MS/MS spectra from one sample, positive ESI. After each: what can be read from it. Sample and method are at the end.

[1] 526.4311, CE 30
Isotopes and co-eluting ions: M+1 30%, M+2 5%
peak_list = {89.0600: 100, 133.0858: 69, 177.1119: 13, 87.0443: (4, "C4H7O2+")}
ID: Ion C27H60NO8+, likely [M+NH4]+ of C27H56O8; structure open. Likely class: Organooxygen compounds. tR 7.8 min.
Chance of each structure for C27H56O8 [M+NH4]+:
  CCCCCCCCCCCCCOCCOCCOCCOCCOCCOCCOCCO: 19%
  CCCCCCCCCCCC(C)OCCOCCOCCOCCOCCOCCOCCO (in silico): 10%
  something else: 71%

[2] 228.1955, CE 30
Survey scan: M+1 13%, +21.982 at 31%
peak_list = {95.0858: (100, "C7H11+ (C6H15NO2 lost)"), 146.0380: 97, 175.1479: (74, "C13H19+ (2 H2O + NH3 lost)"), 109.1014: (53, "C8H13+ (C5H13NO2 lost)"), 83.0860: (48, "C6H11+ (C7H15NO2 lost)"), 97.1015: (38, "C7H13+ (C6H13NO2 lost)"), 81.0704: (20, "C6H9+ (C7H17NO2 lost)"), 84.9602: 18, 193.1584: (18, "C13H21O+ (H2O + NH3 lost)"), 67.0548: (17, "C5H7+ (C8H19NO2 lost)"), 85.0653: (16, "C5H9O+ (C8H17NO lost)"), 147.1169: (16, "C11H15+ (C2H11NO2 lost)"), 149.0597: 15, 66.9230: 13, 55.0550: (13, "C4H7+ (C9H19NO2 lost)"), 152.1921: 12, 71.0497: (12, "C4H7O+ (C9H19NO lost)"), 93.0702: (12, "C7H9+ (C6H17NO2 lost)")}
ID: Composition C13H26NO2+; not identified further. tR 8.5 min.

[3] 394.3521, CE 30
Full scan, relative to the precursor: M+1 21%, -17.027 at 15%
peak_list = {89.0601: 100, 133.0862: 53, 195.1224: (48, "C8H19O5+ (C13H29N lost)"), 107.0703: (14, "C4H11O3+"), 318.6624: 12, 53.9028: 12, 252.8331: 11, 169.9518: 11, 162.8648: 10}
ID: Ion C21H48NO5+, likely [M+NH4]+ of C21H44O5; structure open. Likely class: Organooxygen compounds. tR 8.5 min.
Chance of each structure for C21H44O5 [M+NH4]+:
  2-[2-[2-(2-tridecoxyethoxy)ethoxy]ethoxy]ethanol, CCCCCCCCCCCCCOCCOCCOCCOCCO: 9%
  2-[2-[2-(2-tridecan-7-yloxyethoxy)ethoxy]ethoxy]ethanol, CCCCCCC(CCCCCC)OCCOCCOCCOCCO: 6%
  CCCCCCCCCCCC(C)OCCOCCOCCOCCO (in silico): 4%
  something else: 81%

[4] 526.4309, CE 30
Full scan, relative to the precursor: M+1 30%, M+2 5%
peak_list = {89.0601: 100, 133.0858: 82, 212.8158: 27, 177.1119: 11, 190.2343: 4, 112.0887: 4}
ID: Ion C27H60NO8+, likely [M+NH4]+ of C27H56O8; structure open. Likely class: Organooxygen compounds. tR 8.2 min.
Chance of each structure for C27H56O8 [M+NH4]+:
  CCCCCCCCCCCCCOCCOCCOCCOCCOCCOCCOCCO: 19%
  CCCCCCCCCCCC(C)OCCOCCOCCOCCOCCOCCOCCO (in silico): 10%
  something else: 71%

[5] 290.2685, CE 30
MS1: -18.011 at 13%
peak_list = {290.2680: (100, "C16H36NO3+ (precursor)"), 242.2477: (24, "C15H32NO+ (CH4O2 lost)"), 266.9984: 10, 74.0605: (9, "C3H8NO+"), 122.0811: (7, "C4H12NO3+ (C12H24 lost)"), 194.0701: 6, 133.1379: 6, 272.2591: (6, "C16H34NO2+ (H2O lost)"), 80.9182: 6}
ID: Composition C16H36NO3+; not identified further. tR 8.5 min.

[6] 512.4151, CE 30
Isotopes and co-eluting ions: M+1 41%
peak_list = {89.0600: (100, "C4H9O2+"), 133.0857: (89, "C6H13O3+"), 177.1115: (15, "C8H17O4+"), 261.8220: 11, 312.3478: 9, 51.0545: 9, 289.7304: 8, 54.0196: 8}
ID: Ion C26H58NO8+, likely [M+NH4]+ of C26H54O8; structure open. tR 8.6 min.
Chance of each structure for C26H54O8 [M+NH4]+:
  Dodecylheptaglycol, CCCCCCCCCCCCOCCOCCOCCOCCOCCOCCOCCO: 30%
  CCCCCCCCCCC(C)OCCOCCOCCOCCOCCOCCOCCO (in silico): 5%
  something else: 65%

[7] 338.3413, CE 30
peak_list = {83.0860: (100, "C6H11+"), 69.0705: (83, "C5H9+"), 338.3425: (73, "C22H44NO+ (precursor)"), 95.0860: (73, "C7H11+"), 97.1014: (61, "C7H13+"), 81.0704: (57, "C6H9+"), 121.1011: (52, "C9H13+"), 111.1171: (51, "C8H15+"), 61.9934: 39, 333.9903: 36, 155.9538: 36, 125.8388: 35, 307.8419: 35, 60.0818: (34, "C3H10N+"), 60.0284: 31}
ID: Composition C22H44NO+; not identified further. tR 8.3 min.

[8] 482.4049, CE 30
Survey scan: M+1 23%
peak_list = {89.0600: 100, 133.0857: 70, 210.2246: 59, 177.1120: 13, 283.1745: (8, "C12H27O7+ (C13H29N lost)"), 87.0444: (6, "C4H7O2+"), 239.1485: (5, "C10H23O6+"), 100.1269: 4, 365.2285: 4}
ID: Ion C25H56NO7+, likely [M+NH4]+ of C25H52O7; structure open. Likely class: Organooxygen compounds. tR 8.0 min.
Chance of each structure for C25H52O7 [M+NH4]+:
  CCCCCCCCCCCCCOCCOCCOCCOCCOCCOCCO: 50%
  something else: 50%

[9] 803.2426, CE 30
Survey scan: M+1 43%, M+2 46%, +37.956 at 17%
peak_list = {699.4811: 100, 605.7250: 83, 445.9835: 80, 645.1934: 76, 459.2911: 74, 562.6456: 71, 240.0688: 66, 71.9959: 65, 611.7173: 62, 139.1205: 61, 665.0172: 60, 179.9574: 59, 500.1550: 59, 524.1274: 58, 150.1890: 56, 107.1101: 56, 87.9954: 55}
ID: No annotation. tR 8.0 min.

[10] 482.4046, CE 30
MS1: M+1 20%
peak_list = {89.0600: 100, 133.0858: 77, 210.2216: (58, "C14H28N+"), 177.1118: 20, 210.2092: 14, 283.1738: 9, 345.7526: 5, 298.1814: 4, 370.4354: 4}
ID: Composition C25H56NO7+; not identified further. Likely class: Organooxygen compounds. tR 8.6 min.

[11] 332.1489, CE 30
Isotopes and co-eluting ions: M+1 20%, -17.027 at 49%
peak_list = {149.0595: (100, "C9H9O2+ (C9H13NO3 lost)"), 91.0546: (9, "C7H7+"), 279.6923: 7, 231.1772: 6}
ID: Composition C18H22NO5+; not identified further. tR 8.3 min.

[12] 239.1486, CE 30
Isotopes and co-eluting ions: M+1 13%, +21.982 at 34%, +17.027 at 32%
peak_list = {89.0601: (100, "C4H9O2+ (C6H14O4 lost)"), 105.0336: (38, "C7H5O+ (C3H18O5 lost)"), 163.0749: 35, 133.0855: (32, "C6H13O3+ (C4H10O3 lost)"), 213.7985: 26, 59.0498: (20, "C3H7O+ (C7H16O5 lost)"), 213.7838: 9, 56.0554: 7, 179.7866: 7, 144.0301: 6}
ID: Ion C10H23O6+, likely [M+H]+ of C10H22O6; structure open. tR 8.2 min.
Chance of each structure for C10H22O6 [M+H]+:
  pentaethylene glycol, OCCOCCOCCOCCOCCO: 30%
  something else: 70%

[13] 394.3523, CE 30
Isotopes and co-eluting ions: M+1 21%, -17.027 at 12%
peak_list = {89.0601: 100, 133.0859: 56, 195.1226: (46, "C8H19O5+ (C13H29N lost)"), 212.2490: 14, 151.0965: (14, "C6H15O4+"), 343.9230: 12}
ID: Ion C21H48NO5+, likely [M+NH4]+ of C21H44O5; structure open. Likely class: Organooxygen compounds. tR 8.4 min.
Chance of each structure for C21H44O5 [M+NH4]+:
  2-[2-[2-(2-tridecoxyethoxy)ethoxy]ethoxy]ethanol, CCCCCCCCCCCCCOCCOCCOCCOCCO: 9%
  2-[2-[2-(2-tridecan-7-yloxyethoxy)ethoxy]ethoxy]ethanol, CCCCCCC(CCCCCC)OCCOCCOCCOCCO: 6%
  CCCCCCCCCCCC(C)OCCOCCOCCOCCO (in silico): 4%
  something else: 81%

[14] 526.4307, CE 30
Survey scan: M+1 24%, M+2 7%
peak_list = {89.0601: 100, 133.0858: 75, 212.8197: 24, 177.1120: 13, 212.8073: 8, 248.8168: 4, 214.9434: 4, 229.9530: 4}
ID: Ion C27H60NO8+, likely [M+NH4]+ of C27H56O8; structure open. Likely class: Organooxygen compounds. tR 8.4 min.
Chance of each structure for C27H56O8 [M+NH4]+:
  CCCCCCCCCCCCCOCCOCCOCCOCCOCCOCCOCCO: 19%
  CCCCCCCCCCCC(C)OCCOCCOCCOCCOCCOCCOCCO (in silico): 10%
  something else: 71%

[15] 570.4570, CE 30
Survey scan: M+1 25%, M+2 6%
peak_list = {89.0601: (100, "C4H9O2+"), 133.0857: (66, "C6H13O3+"), 177.1118: (11, "C8H17O4+")}
ID: Ion C29H64NO9+, likely [M+NH4]+ of C29H60O9; structure open. tR 8.4 min.
Chance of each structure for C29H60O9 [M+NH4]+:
  CCCCCCCCCCCC(C)OCCOCCOCCOCCOCCOCCOCCOCCO: 26%
  CCCCCCCCCCCCCOCCOCCOCCOCCOCCOCCOCCOCCO: 14%
  CCCCCCCCCCC(CC)OCCOCCOCCOCCOCCOCCOCCOCCO (in silico): 4%
  CCCCCCC(CCCCCC)OCCOCCOCCOCCOCCOCCOCCOCCO (in silico): 3%
  something else: 53%

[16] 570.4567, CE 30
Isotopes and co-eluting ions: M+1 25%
peak_list = {89.0601: (100, "C4H9O2+"), 133.0858: (59, "C6H13O3+"), 211.1523: 31, 177.1116: (8, "C8H17O4+"), 211.1403: 8, 87.0446: (4, "C4H7O2+")}
ID: Ion C29H64NO9+, likely [M+NH4]+ of C29H60O9; structure open. tR 8.6 min.
Chance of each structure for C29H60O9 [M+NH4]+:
  CCCCCCCCCCCC(C)OCCOCCOCCOCCOCCOCCOCCOCCO: 26%
  CCCCCCCCCCCCCOCCOCCOCCOCCOCCOCCOCCOCCO: 14%
  CCCCCCCCCCC(CC)OCCOCCOCCOCCOCCOCCOCCOCCO (in silico): 4%
  CCCCCCC(CCCCCC)OCCOCCOCCOCCOCCOCCOCCOCCO (in silico): 3%
  something else: 53%

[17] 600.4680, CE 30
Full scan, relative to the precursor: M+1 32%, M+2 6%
peak_list = {89.0601: (100, "C4H9O2+"), 133.0857: (63, "C6H13O3+"), 177.1120: (10, "C8H17O4+"), 87.0444: (9, "C4H7O2+"), 84.0797: 9, 301.0942: 8, 587.1584: 8, 141.0925: 8, 159.0971: 8, 156.9187: 8, 82.9619: 8, 187.9255: 7}
ID: Polidocanol, CCCCCCCCCCCCOCCOCCOCCOCCOCCOCCOCCOCCOCCO or a close isomer (C30H62O10, [M+NH4]+). tR 8.1 min.
Chance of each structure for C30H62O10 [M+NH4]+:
  Polidocanol, CCCCCCCCCCCCOCCOCCOCCOCCOCCOCCOCCOCCOCCO: 42%
  something else: 58%

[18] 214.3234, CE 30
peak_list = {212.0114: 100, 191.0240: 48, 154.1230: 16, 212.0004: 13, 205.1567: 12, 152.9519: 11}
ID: Unknown. tR 8.6 min.

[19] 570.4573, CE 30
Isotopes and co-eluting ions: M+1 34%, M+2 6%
peak_list = {89.0600: (100, "C4H9O2+"), 133.0857: (51, "C6H13O3+"), 177.1117: (13, "C8H17O4+"), 87.0444: (5, "C4H7O2+")}
ID: Ion C29H64NO9+, likely [M+NH4]+ of C29H60O9; structure open. Likely class: Organooxygen compounds. tR 7.9 min.
Chance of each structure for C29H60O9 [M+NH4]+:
  CCCCCCCCCCCC(C)OCCOCCOCCOCCOCCOCCOCCOCCO: 26%
  CCCCCCCCCCCCCOCCOCCOCCOCCOCCOCCOCCOCCO: 14%
  CCCCCCCCCCC(CC)OCCOCCOCCOCCOCCOCCOCCOCCO (in silico): 4%
  CCCCCCC(CCCCCC)OCCOCCOCCOCCOCCOCCOCCOCCO (in silico): 3%
  something else: 53%

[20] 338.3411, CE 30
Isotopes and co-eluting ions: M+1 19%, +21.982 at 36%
peak_list = {83.0860: (100, "C6H11+"), 338.3402: (73, "C22H44NO+ (precursor)"), 97.1015: (67, "C7H13+"), 95.0859: (61, "C7H11+"), 111.1169: (51, "C8H15+"), 69.0703: (50, "C5H9+"), 135.1170: (41, "C10H15+"), 109.1015: (39, "C8H13+"), 57.0704: (36, "C4H9+"), 81.0702: (35, "C6H9+"), 111.0807: (35, "C7H11O+"), 125.1324: (34, "C9H17+"), 267.9163: 33, 332.2375: 30, 51.0193: 28}
ID: Composition C22H44NO+; not identified further. tR 8.0 min.

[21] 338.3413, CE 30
peak_list = {83.0859: (100, "C6H11+"), 97.1016: (70, "C7H13+"), 109.1014: (70, "C8H13+"), 299.0620: 69, 69.0705: (62, "C5H9+"), 81.0703: (57, "C6H9+"), 95.0858: (55, "C7H11+"), 160.9208: 51, 157.9703: 49, 53.9282: 46, 157.8539: 43, 53.0468: 42, 51.9725: 38}
ID: Composition C22H44NO+; not identified further. tR 8.7 min.

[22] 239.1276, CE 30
peak_list = {89.0601: (100, "C4H9O2+ (C9H10O2 lost)"), 163.0752: (38, "C10H11O2+ (C3H8O2 lost)"), 133.0856: (37, "C6H13O3+ (C7H6O lost)"), 105.0336: (32, "C7H5O+ (C6H14O3 lost)"), 59.0497: (25, "C3H7O+ (C10H12O3 lost)"), 213.7917: 24, 213.8064: 18, 53.9366: 10, 171.9271: 9, 98.0127: 8, 56.9340: 8, 67.0341: 7, 143.9969: 7, 61.0748: 6}
ID: Ion C13H19O4+, likely [M+H]+ of C13H18O4; structure open. tR 8.4 min.

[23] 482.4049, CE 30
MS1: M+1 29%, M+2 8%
peak_list = {89.0601: 100, 133.0857: 67, 210.2220: (58, "C14H28N+"), 177.1121: 18, 210.2352: 17, 283.1748: (7, "C12H27O7+ (C13H29N lost)"), 195.1228: (5, "C8H19O5+"), 130.9495: 5, 210.2465: 5, 56.8929: 4, 199.7634: 4, 99.9313: 4}
ID: Composition C25H56NO7+; not identified further. Likely class: Organooxygen compounds. tR 8.2 min.

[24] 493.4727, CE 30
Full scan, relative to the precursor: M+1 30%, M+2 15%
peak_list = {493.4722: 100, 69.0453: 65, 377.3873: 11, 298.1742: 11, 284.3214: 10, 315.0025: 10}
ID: No confident match or formula. tR 7.9 min.

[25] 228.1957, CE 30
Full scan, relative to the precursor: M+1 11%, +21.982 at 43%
peak_list = {95.0858: (100, "C7H11+ (C6H15NO2 lost)"), 175.1479: (92, "C13H19+ (2 H2O + NH3 lost)"), 146.0381: 83, 109.1013: (73, "C8H13+ (C5H13NO2 lost)"), 83.0860: (55, "C6H11+ (C7H15NO2 lost)"), 81.0704: (41, "C6H9+ (C7H17NO2 lost)"), 97.1014: (33, "C7H13+ (C6H13NO2 lost)"), 69.0704: (33, "C5H9+ (C8H17NO2 lost)"), 149.0596: 23, 67.0548: (22, "C5H7+ (C8H19NO2 lost)"), 133.1010: (17, "C10H13+ (C3H13NO2 lost)"), 105.0699: (14, "C8H9+ (C5H17NO2 lost)"), 119.0859: (14, "C9H11+ (C4H15NO2 lost)"), 151.1487: (14, "C11H19+ (C2H7NO2 lost)"), 161.8702: 14, 54.9759: 13, 123.1167: (13, "C9H15+ (C4H11NO2 lost)"), 177.1941: 12}
ID: Composition C13H26NO2+; not identified further. tR 8.1 min.

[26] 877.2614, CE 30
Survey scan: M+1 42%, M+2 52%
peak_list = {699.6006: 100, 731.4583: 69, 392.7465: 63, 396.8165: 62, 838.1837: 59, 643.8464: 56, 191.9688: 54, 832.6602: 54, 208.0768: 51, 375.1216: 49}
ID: No confident match or formula. tR 8.2 min.

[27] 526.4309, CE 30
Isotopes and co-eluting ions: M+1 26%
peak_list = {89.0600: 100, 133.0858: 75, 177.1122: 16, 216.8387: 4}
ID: Ion C27H60NO8+, likely [M+NH4]+ of C27H56O8; structure open. Likely class: Organooxygen compounds. tR 8.5 min.
Chance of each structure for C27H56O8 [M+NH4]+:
  CCCCCCCCCCCCCOCCOCCOCCOCCOCCOCCOCCO: 19%
  CCCCCCCCCCCC(C)OCCOCCOCCOCCOCCOCCOCCO (in silico): 10%
  something else: 71%

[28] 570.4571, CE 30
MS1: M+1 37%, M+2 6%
peak_list = {89.0601: (100, "C4H9O2+"), 133.0857: (61, "C6H13O3+"), 211.1476: (29, "C16H19+"), 177.1117: (15, "C8H17O4+"), 211.1402: 5}
ID: Ion C29H64NO9+, likely [M+NH4]+ of C29H60O9; structure open. Likely class: Organooxygen compounds. tR 8.0 min.
Chance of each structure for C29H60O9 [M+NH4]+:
  CCCCCCCCCCCC(C)OCCOCCOCCOCCOCCOCCOCCOCCO: 26%
  CCCCCCCCCCCCCOCCOCCOCCOCCOCCOCCOCCOCCO: 14%
  CCCCCCCCCCC(CC)OCCOCCOCCOCCOCCOCCOCCOCCO (in silico): 4%
  CCCCCCC(CCCCCC)OCCOCCOCCOCCOCCOCCOCCOCCO (in silico): 3%
  something else: 53%

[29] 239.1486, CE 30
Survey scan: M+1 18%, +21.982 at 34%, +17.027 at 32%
peak_list = {89.0600: (100, "C4H9O2+ (C6H14O4 lost)"), 213.7966: 34, 105.0336: (31, "C7H5O+ (C3H18O5 lost)"), 163.0752: 29, 59.0498: (29, "C3H7O+ (C7H16O5 lost)"), 133.0859: (24, "C6H13O3+ (C4H10O3 lost)"), 213.7823: 14, 216.1057: 7, 187.8355: 7, 85.9381: 7, 55.0474: 6}
ID: Ion C10H23O6+, likely [M+H]+ of C10H22O6; structure open. Likely class: Organooxygen compounds. tR 8.6 min.
Chance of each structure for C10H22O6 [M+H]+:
  pentaethylene glycol, OCCOCCOCCOCCOCCO: 30%
  something else: 70%

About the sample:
Mass spectrometer: Thermo Q Exactive HF-X Orbitrap
Run type: pooled QC
Method: reversed phase C30, polarity switching
This injection: material: Blood (plasma); sample source: Plasma VLDL Fraction; sec fraction: QC Pool
Title: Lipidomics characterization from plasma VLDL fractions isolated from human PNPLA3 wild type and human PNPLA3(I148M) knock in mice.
